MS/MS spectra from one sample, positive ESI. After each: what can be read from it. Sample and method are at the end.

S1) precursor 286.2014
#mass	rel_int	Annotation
55.0185	6	C3H3O+
57.0340	8	C3H5O+
81.0700	20	C6H9+
85.0649	8	C5H9O+
87.0443	17	C4H7O2+ (loss of C11H21NO2)
95.0856	17	C7H11+ (loss of C8H17NO4)
100.0392	8	C4H6NO2+ (loss of C11H22O2)
115.0391	100	C5H7O3+ (loss of C10H21NO)
137.1329	14	C10H17+ (loss of C5H11NO4)
172.1697	31	C10H22NO+ (loss of C5H6O3)
236.1648	7	C14H22NO2+ (loss of CH6O2)
254.1752	52	C14H24NO3+ (loss of CH4O)
268.1908	7	C15H26NO3+ (loss of H2O)
271.0561	13
ID: Ion formula C15H28NO4+; adduct and structure open. Estimated probability 0.99. Observed at 492 s.

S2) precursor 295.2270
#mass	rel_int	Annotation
67.0547	22	C5H7+
81.0702	36	C6H9+
83.0857	19	C6H11+
87.0441	18
93.0699	24	C7H9+
95.0856	41	C7H11+
97.0646	19	C6H9O+ (loss of C12H22O2)
109.0648	26	C7H9O+ (loss of C11H22O2)
109.1014	25	C8H13+ (loss of C10H18O3)
137.0599	21
217.1951	17
259.2055	20	C18H27O+ (loss of 2 H2O)
277.2164	100	C18H29O2+ (loss of H2O)
295.2270	20	precursor
ID: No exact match. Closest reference: FA 18:2;O3 ([M+H-2H2O]+ 293.2111), shifted by +2.0157 (+H2). (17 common, 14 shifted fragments) That gives C18H31O3+. The scaffold is a hypothesis. Observed at 493 s.

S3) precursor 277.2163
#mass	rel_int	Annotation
67.0546	23	C5H7+
69.0703	19	C5H9+
81.0701	43	C6H9+ (loss of C12H20O2)
93.0700	47	C7H9+ (loss of C11H20O2)
95.0857	22	C7H11+ (loss of C11H18O2)
107.0855	24	C8H11+ (loss of C10H18O2)
119.0856	29	C9H11+ (loss of C9H18O2)
121.1010	31	C9H13+ (loss of C9H16O2)
133.1012	29	C10H13+ (loss of C8H16O2)
135.1166	24	C10H15+ (loss of C8H14O2)
147.1166	33	C11H15+ (loss of C7H14O2)
217.1951	39	C16H25+ (loss of C2H4O2)
259.2057	24	C18H27O+ (loss of H2O)
277.2163	100	precursor
ID: Ion formula C18H29O2+; adduct and structure open. Estimated probability 1.00. May be an in-source fragment of S2. Observed at 490 s.

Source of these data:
MS platform: Q Exactive
Preparation in this study: Natural product library plates analysed by LC-MS/MS, Q Exactive, positive ionisation mode.
Material: natural product library plate
Method: Q Exactive, positive mode
Study: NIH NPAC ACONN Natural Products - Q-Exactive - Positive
